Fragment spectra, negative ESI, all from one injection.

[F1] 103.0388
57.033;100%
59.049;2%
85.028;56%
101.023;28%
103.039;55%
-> The ion is C4H7O3-. Retention time: 148 s. Collision energy 35.
Assigned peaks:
57.033 = C3H5O- (loss of CH2O2)
85.028 = C4H5O2- (loss of H2O)
103.039 = C4H7O3- (precursor)

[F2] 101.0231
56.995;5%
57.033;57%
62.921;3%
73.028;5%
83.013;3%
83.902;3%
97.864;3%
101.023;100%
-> The ion is C4H5O3-. Retention time: 152 s. Collision energy 35.
Assigned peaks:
57.033 = C3H5O- (loss of CO2)
73.028 = C3H5O2- (loss of CO)
83.013 = C4H3O2- (loss of H2O)
101.023 = C4H5O3- (precursor)

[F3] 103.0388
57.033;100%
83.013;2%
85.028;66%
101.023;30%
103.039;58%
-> The ion is C4H7O3-. Retention time: 175 s. Collision energy 35.
Assigned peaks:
57.033 = C3H5O- (loss of CH2O2)
85.028 = C4H5O2- (loss of H2O)
103.039 = C4H7O3- (precursor)

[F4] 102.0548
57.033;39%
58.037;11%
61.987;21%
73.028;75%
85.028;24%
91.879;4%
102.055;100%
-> The ion is C4H8NO2-. Retention time: 194 s. Collision energy 35.
Assigned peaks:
57.033 = C3H5O- (loss of CH3NO)
73.028 = C3H5O2- (loss of CH3N)
85.028 = C4H5O2- (loss of NH3)
102.055 = C4H8NO2- (precursor)

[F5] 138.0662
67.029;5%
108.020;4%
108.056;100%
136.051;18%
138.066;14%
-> C6H8N3O-; most likely C6H9N3O as [M-H]-. No structure assigned. Retention time: 202 s. Collision energy 35.
Assigned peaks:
67.029 = C3H3N2- (loss of C3H5NO)
108.020 = C4H2N3O- (loss of C2H6)
108.056 = C5H6N3- (loss of CH2O)
138.066 = C6H8N3O- (precursor)
Chance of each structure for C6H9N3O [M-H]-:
4-Amino-5-hydroxymethyl-2-methylpyrimidine, Cc1ncc(CO)c(=N)[nH]1 30%
not listed 70%

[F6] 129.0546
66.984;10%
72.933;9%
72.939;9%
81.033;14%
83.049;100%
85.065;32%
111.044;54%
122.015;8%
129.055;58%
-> The ion is C6H9O3-. Retention time: 208 s. Collision energy 35.
Assigned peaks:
81.033 = C5H5O- (loss of CH4O2)
83.049 = C5H7O- (loss of CH2O2)
85.065 = C5H9O- (loss of CO2)
111.044 = C6H7O2- (loss of H2O)
129.055 = C6H9O3- (precursor)

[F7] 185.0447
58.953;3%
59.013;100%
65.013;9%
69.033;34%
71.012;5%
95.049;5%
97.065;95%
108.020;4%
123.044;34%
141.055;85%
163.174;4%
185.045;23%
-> C8H9O5-; most likely C8H10O5 as [M-H]-. No structure assigned. Retention time: 209 s. Collision energy 35.
Assigned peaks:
59.013 = C2H3O2- (loss of C6H6O3)
69.033 = C4H5O- (loss of C4H4O4)
71.012 = C3H3O2- (loss of C5H6O3)
95.049 = C6H7O- (loss of C2H2O4)
97.065 = C6H9O- (loss of C2O4)
123.044 = C7H7O2- (loss of CH2O3)
141.055 = C7H9O3- (loss of CO2)
185.045 = C8H9O5- (precursor)

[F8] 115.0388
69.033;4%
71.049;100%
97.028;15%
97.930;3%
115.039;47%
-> The ion is C5H7O3-. Retention time: 230 s. Collision energy 35.
Assigned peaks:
71.049 = C4H7O- (loss of CO2)
97.028 = C5H5O2- (loss of H2O)
115.039 = C5H7O3- (precursor)

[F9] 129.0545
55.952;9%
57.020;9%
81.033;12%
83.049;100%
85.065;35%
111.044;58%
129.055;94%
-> The ion is C6H9O3-. Retention time: 242 s. Collision energy 35.
Assigned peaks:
81.033 = C5H5O- (loss of CH4O2)
83.049 = C5H7O- (loss of CH2O2)
85.065 = C5H9O- (loss of CO2)
111.044 = C6H7O2- (loss of H2O)
129.055 = C6H9O3- (precursor)

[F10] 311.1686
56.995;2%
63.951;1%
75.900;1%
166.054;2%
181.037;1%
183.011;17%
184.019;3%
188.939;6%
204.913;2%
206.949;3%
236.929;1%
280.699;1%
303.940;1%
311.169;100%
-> C17H27O3S-; most likely C17H28O3S as [M-H]-. No structure assigned. Likely class: Benzene and substituted derivatives. Retention time: 275 s. Collision energy 35.
Assigned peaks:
183.011 = C8H7O3S- (loss of C9H20)
311.169 = C17H27O3S- (precursor)
Chance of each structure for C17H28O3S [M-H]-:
4-undecan-2-ylbenzenesulfonic acid, CCCCCCCCCC(C)c1ccc(S(=O)(=O)O)cc1 19%
4-undecan-3-ylbenzenesulfonic acid, CCCCCCCCC(CC)c1ccc(S(=O)(=O)O)cc1 4%
C11-LAS, CCCCCCC(CCCC)c1ccc(S(=O)(=O)O)cc1 4%
not listed 73%

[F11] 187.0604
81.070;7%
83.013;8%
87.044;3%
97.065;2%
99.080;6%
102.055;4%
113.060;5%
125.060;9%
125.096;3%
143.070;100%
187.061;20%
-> The ion is C8H11O5-. Retention time: 316 s. Collision energy 35.
Assigned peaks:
81.070 = C6H9- (loss of C2H2O5)
83.013 = C4H3O2- (loss of C4H8O3)
99.080 = C6H11O- (loss of C2O4)
113.060 = C6H9O2- (loss of C2H2O3)
125.060 = C7H9O2- (loss of CH2O3)
143.070 = C7H11O3- (loss of CO2)
187.061 = C8H11O5- (precursor)

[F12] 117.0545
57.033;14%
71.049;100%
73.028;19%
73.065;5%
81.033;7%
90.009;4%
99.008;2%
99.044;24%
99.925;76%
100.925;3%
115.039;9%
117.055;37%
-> The ion is C5H9O3-. Retention time: 318 s. Collision energy 35.
Assigned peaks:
57.033 = C3H5O- (loss of C2H4O2)
71.049 = C4H7O- (loss of CH2O2)
73.028 = C3H5O2- (loss of C2H4O)
73.065 = C4H9O- (loss of CO2)
81.033 = C5H5O- (loss of 2 H2O)
99.044 = C5H7O2- (loss of H2O)
117.055 = C5H9O3- (precursor)

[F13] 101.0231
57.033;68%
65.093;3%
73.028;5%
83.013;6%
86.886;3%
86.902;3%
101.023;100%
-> The ion is C4H5O3-. Retention time: 379 s. Collision energy 35.
Assigned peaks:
57.033 = C3H5O- (loss of CO2)
73.028 = C3H5O2- (loss of CO)
83.013 = C4H3O2- (loss of H2O)
101.023 = C4H5O3- (precursor)

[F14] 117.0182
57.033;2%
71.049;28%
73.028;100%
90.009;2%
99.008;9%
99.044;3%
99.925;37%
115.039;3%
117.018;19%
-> The ion is C4H5O4-. Retention time: 400 s. Collision energy 35.
Assigned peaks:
73.028 = C3H5O2- (loss of CO2)
99.008 = C4H3O3- (loss of H2O)
117.018 = C4H5O4- (precursor)

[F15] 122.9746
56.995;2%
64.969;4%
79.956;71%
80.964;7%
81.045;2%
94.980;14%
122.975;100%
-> The ion is C2H3O4S-. Likely class: Organic sulfonic acids and derivatives. Retention time: 438 s. Collision energy 35.
Assigned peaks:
64.969 = HO2S- (loss of C2H2O2)
80.964 = HO3S- (loss of C2H2O)
94.980 = CH3O3S- (loss of CO)
122.975 = C2H3O4S- (precursor)

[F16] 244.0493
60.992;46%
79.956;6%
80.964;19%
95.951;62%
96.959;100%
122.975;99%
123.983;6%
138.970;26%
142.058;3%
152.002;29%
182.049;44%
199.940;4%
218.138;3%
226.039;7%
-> C6H14NO7S-; most likely C6H15NO7S as [M-H]-. No structure assigned. Retention time: 440 s. Collision energy 35.
Assigned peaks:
60.992 = CHO3- (loss of C5H13NO4S)
80.964 = HO3S- (loss of C6H13NO4)
96.959 = HO4S- (loss of C6H13NO3)
122.975 = C2H3O4S- (loss of C4H11NO3)
138.970 = C2H3O5S- (loss of C4H11NO2)
152.002 = C3H6NO4S- (loss of C3H8O3)
182.049 = C5H12NO4S- (loss of CH2O3)
226.039 = C6H12NO6S- (loss of H2O)
Chance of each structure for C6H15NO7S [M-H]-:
O=S(=O)(O)OCC[N+]([O-])(CCO)CCO (in silico) 17%
not listed 83%

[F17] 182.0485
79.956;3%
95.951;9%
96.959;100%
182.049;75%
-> Ion formula probably C5H12NO4S-. Retention time: 444 s. Collision energy 35.
Assigned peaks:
96.959 = HO4S- (loss of C5H11N)
182.049 = C5H12NO4S- (precursor)

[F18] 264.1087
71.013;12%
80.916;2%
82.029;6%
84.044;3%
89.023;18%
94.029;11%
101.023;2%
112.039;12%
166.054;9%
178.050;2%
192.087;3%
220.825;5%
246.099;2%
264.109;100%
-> Formula only (level 4): C10H19NO7, [M-H]-. Retention time: 480 s. Collision energy 35.
Assigned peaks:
71.013 = C3H3O2- (loss of C7H15NO5)
82.029 = C4H4NO- (loss of C6H14O6)
84.044 = C4H6NO- (loss of C6H12O6)
89.023 = C3H5O3- (loss of C7H13NO4)
94.029 = C5H4NO- (loss of C5H14O6)
101.023 = C4H5O3- (loss of C6H13NO4)
112.039 = C5H6NO2- (loss of C5H12O5)
178.050 = C9H8NO3- (loss of CH10O4)
192.087 = C7H14NO5- (loss of C3H4O2)
264.109 = C10H18NO7- (precursor)

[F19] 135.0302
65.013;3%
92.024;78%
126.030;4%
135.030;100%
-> The ion is C5H3N4O-. Likely class: Imidazopyrimidines. Retention time: 485 s. Collision energy 35.
Assigned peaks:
92.024 = C4H2N3- (loss of HNCO)
135.030 = C5H3N4O- (precursor)

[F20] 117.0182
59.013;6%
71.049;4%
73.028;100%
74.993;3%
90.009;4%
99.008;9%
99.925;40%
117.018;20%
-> The ion is C4H5O4-. Retention time: 487 s. Collision energy 35.
Assigned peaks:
59.013 = C2H3O2- (loss of C2H2O2)
73.028 = C3H5O2- (loss of CO2)
99.008 = C4H3O3- (loss of H2O)
117.018 = C4H5O4- (precursor)

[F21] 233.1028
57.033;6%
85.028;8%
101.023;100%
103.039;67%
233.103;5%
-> Ion formula probably C10H17O6-. Retention time: 517 s. Collision energy 35.
Assigned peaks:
57.033 = C3H5O- (loss of C7H12O5)
85.028 = C4H5O2- (loss of C6H12O4)
101.023 = C4H5O3- (loss of C6H12O3)
103.039 = C4H7O3- (loss of C6H10O3)
233.103 = C10H17O6- (precursor)

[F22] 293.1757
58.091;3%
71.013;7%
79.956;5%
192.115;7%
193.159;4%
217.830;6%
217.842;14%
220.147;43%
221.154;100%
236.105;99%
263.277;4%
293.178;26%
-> C17H25O4-; most likely C17H26O4 as [M-H]-. No structure assigned. Retention time: 542 s. Collision energy 35.
Assigned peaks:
71.013 = C3H3O2-
193.159 = C13H21O- (loss of C4H4O3)
221.154 = C14H21O2- (loss of C3H4O2)
Chance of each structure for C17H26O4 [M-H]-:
CC(C)(C)C1=CC(O)(CCC(=O)O)C=C(C(C)(C)C)C1=O 31%
CCOC(=O)C1=CC(O)(C(C)(C)C)C(=O)C(C(C)(C)C)=C1 4%
(3,5-ditert-butyl-4-hydroxyphenyl) 3-hydroxypropanoate, CC(C)(C)c1cc(OC(=O)CCO)cc(C(C)(C)C)c1O 4%
not listed 61%

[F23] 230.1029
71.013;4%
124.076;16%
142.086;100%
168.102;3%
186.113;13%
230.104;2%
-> C10H16NO5-; most likely C10H17NO5 as [M-H]-. No structure assigned. Likely class: Carboxylic acids and derivatives. Retention time: 542 s. Collision energy 35.
Assigned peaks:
71.013 = C3H3O2- (loss of C7H13NO3)
124.076 = C7H10NO- (loss of C3H6O4)
142.086 = C7H12NO2- (loss of C3H4O3)
186.113 = C9H16NO3- (loss of CO2)
230.104 = C10H16NO5- (precursor)

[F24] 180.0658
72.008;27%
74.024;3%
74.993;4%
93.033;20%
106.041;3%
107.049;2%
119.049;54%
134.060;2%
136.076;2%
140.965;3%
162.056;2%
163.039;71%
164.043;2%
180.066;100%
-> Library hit: Tyrosine; C9H11NO3; [M-H]-; NC(Cc1ccc(O)cc1)C(=O)O. Stereochemistry is not determined. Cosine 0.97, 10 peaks. Retention time: 553 s. Collision energy 35.
Assigned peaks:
72.008 = C2H2NO2- (loss of C7H8O)
74.024 = C2H4NO2- glycinate
93.033 = C6H5O- from *c1ccc(O)cc1
107.049 = C7H7O- from *Cc1ccc(O)cc1
119.049 = C8H7O- (loss of CH3NO2)
134.060 = C8H8NO- (loss of CH2O2)
136.076 = C8H10NO- (loss of CO2)
162.056 = C9H8NO2- (loss of H2O)
163.039 = C9H7O3- (loss of NH3)
180.066 = C9H10NO3- (precursor)

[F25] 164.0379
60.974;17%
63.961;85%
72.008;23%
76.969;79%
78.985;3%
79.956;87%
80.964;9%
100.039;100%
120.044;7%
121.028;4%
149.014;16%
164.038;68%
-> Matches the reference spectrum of Methionine sulfoxide. Formula C5H11NO3S, ion [M-H]-, structure CS(=O)CCC(N)C(=O)O. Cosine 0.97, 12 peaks. Retention time: 567 s. Collision energy 35.
Assigned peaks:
60.974 = CHOS- (loss of C4H9NO2)
72.008 = C2H2NO2- (loss of C3H8OS)
76.969 = CHO2S- (loss of C4H9NO)
78.985 = CH3O2S- (loss of C4H7NO)
80.964 = HO3S- (loss of C5H9N)
100.039 = C4H6NO2- from *CCC(N)C(=O)O
164.038 = C5H10NO3S- (precursor)

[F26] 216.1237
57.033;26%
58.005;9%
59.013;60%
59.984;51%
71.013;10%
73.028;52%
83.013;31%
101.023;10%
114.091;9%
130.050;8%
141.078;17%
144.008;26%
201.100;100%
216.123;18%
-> [M-H]- of C10H19NO4. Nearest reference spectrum Propionylcarnitine, CCC(=O)OC(CC(=O)[O-])C[N+](C)(C)C; the fit is partial, so an isomer is as likely. Compound class: Lipids and lipid-like molecules > Fatty Acyls. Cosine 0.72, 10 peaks. Retention time: 570 s. Collision energy 35.
Assigned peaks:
57.033 = C3H5O- (loss of C7H13NO3)
59.013 = C2H3O2- (loss of C8H15NO2)
73.028 = C3H5O2- (loss of C7H13NO2)
83.013 = C4H3O2- (loss of C6H15NO2)
101.023 = C4H5O3- (loss of C6H13NO)
114.091 = C6H12NO- (loss of C4H6O3)
216.123 = C10H18NO4- (precursor)

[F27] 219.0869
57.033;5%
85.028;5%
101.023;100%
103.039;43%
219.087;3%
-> The ion is C9H15O6-. Retention time: 576 s. Collision energy 35.
Assigned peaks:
57.033 = C3H5O- (loss of C6H10O5)
85.028 = C4H5O2- (loss of C5H10O4)
101.023 = C4H5O3- (loss of C5H10O3)
103.039 = C4H7O3- (loss of C5H8O3)
219.087 = C9H15O6- (precursor)

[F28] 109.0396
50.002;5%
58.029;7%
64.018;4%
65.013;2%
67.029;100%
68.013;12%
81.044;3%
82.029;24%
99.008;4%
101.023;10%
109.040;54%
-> Ion formula probably C5H5N2O-. Possibly formed in the source. Retention time: 586 s. Collision energy 35.
Assigned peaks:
50.002 = C3N- (loss of C2H5NO)
67.029 = C3H3N2- (loss of C2H2O)
68.013 = C3H2NO- (loss of C2H3N)
82.029 = C4H4NO- (loss of HCN)
109.040 = C5H5N2O- (precursor)

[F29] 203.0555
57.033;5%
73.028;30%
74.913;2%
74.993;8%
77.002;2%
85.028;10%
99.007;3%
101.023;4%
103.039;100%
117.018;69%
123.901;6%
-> C8H11O6-; most likely C8H12O6 as [M-H]-. No structure assigned. Retention time: 597 s. Collision energy 35.
Assigned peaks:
57.033 = C3H5O- (loss of C5H6O5)
73.028 = C3H5O2- (loss of C5H6O4)
85.028 = C4H5O2- (loss of C4H6O4)
101.023 = C4H5O3- (loss of C4H6O3)
103.039 = C4H7O3- (loss of C4H4O3)
117.018 = C4H5O4- (loss of C4H6O2)
Chance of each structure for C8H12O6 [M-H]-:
4-(3-carboxypropoxy)-4-oxobutanoic acid, O=C(O)CCCOC(=O)CCC(=O)O (in silico) 12%
7,7-dihydroxy-1,6-dioxecane-2,5-dione, O=C1CCC(=O)OC(O)(O)CCCO1 9%
4-(1-carboxypropoxy)-4-oxobutanoic acid, CCC(OC(=O)CCC(=O)O)C(=O)O 5%
not listed 74%

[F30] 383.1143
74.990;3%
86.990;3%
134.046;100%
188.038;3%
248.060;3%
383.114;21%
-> Putatively S-adenosylhomocysteine (C14H20N6O5S, [M-H]-): Nc1ncnc2c1ncn2C1OC(CSCCC(N)C(=O)O)C(O)C1O No standard was run, so an isomer is possible. Class: 5-deoxyribonucleosides. Retention time: 603 s. Collision energy 35.
Assigned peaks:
74.990 = C2H3OS-
86.990 = C3H3OS-
134.046 = C5H4N5- deprotonated adenine
188.038 = C7H10NO3S- (loss of C7H9N5O2)
248.060 = C10H10N5OS- (loss of C4H9NO4)
383.114 = C14H19N6O5S- (precursor)

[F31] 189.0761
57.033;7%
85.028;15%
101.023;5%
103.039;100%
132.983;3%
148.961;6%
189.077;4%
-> C8H13O5-; most likely C8H14O5 as [M-H]-. No structure assigned. Retention time: 603 s. Collision energy 35.
Assigned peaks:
57.033 = C3H5O- (loss of C5H8O4)
85.028 = C4H5O2- (loss of C4H8O3)
101.023 = C4H5O3- (loss of C4H8O2)
103.039 = C4H7O3- (loss of C4H6O2)
189.077 = C8H13O5- (precursor)
Chance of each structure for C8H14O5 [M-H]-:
4-(3-carboxypropoxy)butanoic acid, O=C(O)CCCOCCCC(=O)O 39%
not listed 61%

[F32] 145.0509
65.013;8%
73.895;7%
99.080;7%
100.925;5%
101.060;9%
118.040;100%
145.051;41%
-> C7H5N4-; most likely C7H6N4 as [M-H]-. No structure assigned. Retention time: 623 s. Collision energy 35.
Assigned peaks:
65.013 = C3HN2- (loss of C4H4N2)
118.040 = C6H4N3- (loss of HCN)
145.051 = C7H5N4- (precursor)

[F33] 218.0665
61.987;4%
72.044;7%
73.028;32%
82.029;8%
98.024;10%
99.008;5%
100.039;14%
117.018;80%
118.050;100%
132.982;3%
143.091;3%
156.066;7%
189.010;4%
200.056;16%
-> C8H12NO6-; most likely C8H13NO6 as [M-H]-. No structure assigned. Likely class: Carboxylic acids and derivatives. Retention time: 637 s. Collision energy 35.
Assigned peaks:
72.044 = C3H6NO- (loss of C5H6O5)
73.028 = C3H5O2- (loss of C5H7NO4)
82.029 = C4H4NO- (loss of C4H8O5)
98.024 = C4H4NO2- (loss of C4H8O4)
99.008 = C4H3O3- (loss of C4H9NO3)
100.039 = C4H6NO2- (loss of C4H6O4)
117.018 = C4H5O4- (loss of C4H7NO2)
118.050 = C4H8NO3- (loss of C4H4O3)
156.066 = C7H10NO3- (loss of CH2O3)
200.056 = C8H10NO5- (loss of H2O)
Chance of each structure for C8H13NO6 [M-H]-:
O-succinyl-homoserine, NC(CCOC(=O)CCC(=O)O)C(=O)O 22%
not listed 78%

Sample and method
Instrument: Q Exactive
Method: HILIC negative mode DDA
Run type: standard
Material: standard mix of compounds in water
Run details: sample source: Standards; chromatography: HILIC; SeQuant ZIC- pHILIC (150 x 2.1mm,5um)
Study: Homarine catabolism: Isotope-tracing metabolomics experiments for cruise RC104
